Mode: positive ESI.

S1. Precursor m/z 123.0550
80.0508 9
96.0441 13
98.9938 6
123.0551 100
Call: Ion C6H7N2O+, likely [M+H]+ of C6H6N2O; structure open. Confidence 0.98. Observed at 41 s.
Peak formulas, by exact mass: 80.0508 C5H6N+ loss of HNCO | 96.0441 C5H6NO+ loss of HCN | 123.0551 precursor
Possible structures for C6H6N2O [M+H]+ (probability): Nicotinamide, NC(=O)c1cccnc1, p=0.48 | Isonicotinamide, NC(=O)c1ccncc1, p=0.23 | 6-ethenyl-1H-pyrimidin-2-one, C=Cc1ccnc(=O)[nH]1, p=0.06 | other, p=0.23

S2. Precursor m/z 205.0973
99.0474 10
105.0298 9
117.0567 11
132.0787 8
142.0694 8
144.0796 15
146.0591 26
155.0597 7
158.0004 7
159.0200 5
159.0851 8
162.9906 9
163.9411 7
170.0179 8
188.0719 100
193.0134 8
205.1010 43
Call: Ion C11H13N2O2+, likely [M+H]+ of C11H12N2O2; structure open. Confidence 0.92. Observed at 112 s.
Peak formulas, by exact mass: 117.0567 C8H7N+• | 146.0591 C9H8NO+ loss of C2H5NO | 155.0597 C10H7N2+ loss of CH6O2 | 188.0719 C11H10NO2+ loss of NH3
Possible structures for C11H12N2O2 [M+H]+ (probability): Tryptophan, NC(Cc1c[nH]c2ccccc12)C(=O)O, p=0.29 | other, p=0.71

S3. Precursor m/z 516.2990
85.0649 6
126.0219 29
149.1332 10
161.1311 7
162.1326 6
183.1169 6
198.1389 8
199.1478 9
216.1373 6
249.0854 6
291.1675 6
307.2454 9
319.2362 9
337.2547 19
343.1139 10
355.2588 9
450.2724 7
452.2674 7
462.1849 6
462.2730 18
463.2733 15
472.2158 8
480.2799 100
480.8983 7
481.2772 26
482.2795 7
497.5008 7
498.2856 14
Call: Ion C26H46NO7S+, likely [M+H]+ of C26H45NO7S; structure open. Confidence 0.99. Observed at 312 s.
Peak formulas, by exact mass: 85.0649 C5H9O+ | 126.0219 C2H8NO3S+ | 149.1332 C11H17+ | 162.1326 C8H20NS+ | 183.1169 C14H15+ | 199.1478 C15H19+ | 216.1373 C14H18NO+ | 307.2454 C20H35S+ | 463.2733 C23H43O7S+ loss of C3H3N | 480.2799 C26H42NO5S+ loss of 2 H2O | 498.2856 C26H44NO6S+ loss of H2O
Possible structures for C26H45NO7S [M+H]+ (probability): taurohyocholic acid, CC(CCC(=O)NCCS(=O)(=O)O)C1CCC2C3C(O)C(O)C4CC(O)CCC4(C)C3CCC12C, p=0.08 | CC(CCC(=O)NCCS(=O)(=O)O)C1CCC2C3(O)CCC4CC(O)CCC4(C)C3CC(O)C12C, p=0.03 | other, p=0.89

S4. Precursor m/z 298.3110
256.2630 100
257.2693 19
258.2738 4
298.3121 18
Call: Ion C19H40NO+, likely [M+H]+ of C19H39NO; structure open. Likely class: Fatty Acyls. Confidence 0.99. Observed at 667 s.
Peak formulas, by exact mass: 256.2630 C16H34NO+ loss of C3H6 | 298.3121 precursor
Possible structures for C19H39NO [M+H]+ (probability): Palmitoylisopropylamide, CCCCCCCCCCCCCCCC(=O)NC(C)C, p=0.30 | Hexadecanoic acid propylamide, CCCCCCCCCCCCCCCC(=O)NCCC, p=0.03 | other, p=0.67

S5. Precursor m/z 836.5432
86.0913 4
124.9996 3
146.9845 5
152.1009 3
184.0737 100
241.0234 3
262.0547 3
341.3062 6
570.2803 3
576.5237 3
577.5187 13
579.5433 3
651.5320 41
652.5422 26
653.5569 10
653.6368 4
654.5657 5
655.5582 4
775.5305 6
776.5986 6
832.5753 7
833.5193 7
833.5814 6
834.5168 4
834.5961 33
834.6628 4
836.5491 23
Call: Ion C46H79NO10P+, likely [M+H]+ of C46H78NO10P; structure open. Likely class: Glycerophospholipids. Confidence 0.95. Observed at 693 s.
Peak formulas, by exact mass: 146.9845 C4H4O4P+ | 184.0737 C5H15NO4P+ | 341.3062 C21H41O3+ | 577.5187 C37H69O4+ | 652.5422 C39H75NO4P+ loss of C7H4O6 | 775.5305 C45H76O8P+ loss of CH3NO2 | 836.5491 precursor

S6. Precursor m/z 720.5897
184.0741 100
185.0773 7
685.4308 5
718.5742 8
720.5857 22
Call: Lipid: PC O-32:0 (C40H82NO7P, [M+H]+). Only the total of carbons and double bonds is known. Observed at 724 s.
Peak formulas, by exact mass: 184.0741 C5H15NO4P+ | 720.5857 precursor

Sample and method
Species: Mus musculus
Instrument: maXis
Study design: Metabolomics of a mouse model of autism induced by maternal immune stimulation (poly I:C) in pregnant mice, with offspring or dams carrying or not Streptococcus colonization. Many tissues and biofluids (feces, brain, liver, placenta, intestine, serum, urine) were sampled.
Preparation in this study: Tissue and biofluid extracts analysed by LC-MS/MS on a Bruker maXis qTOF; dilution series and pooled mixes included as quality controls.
This injection: material: fetal liver
Study: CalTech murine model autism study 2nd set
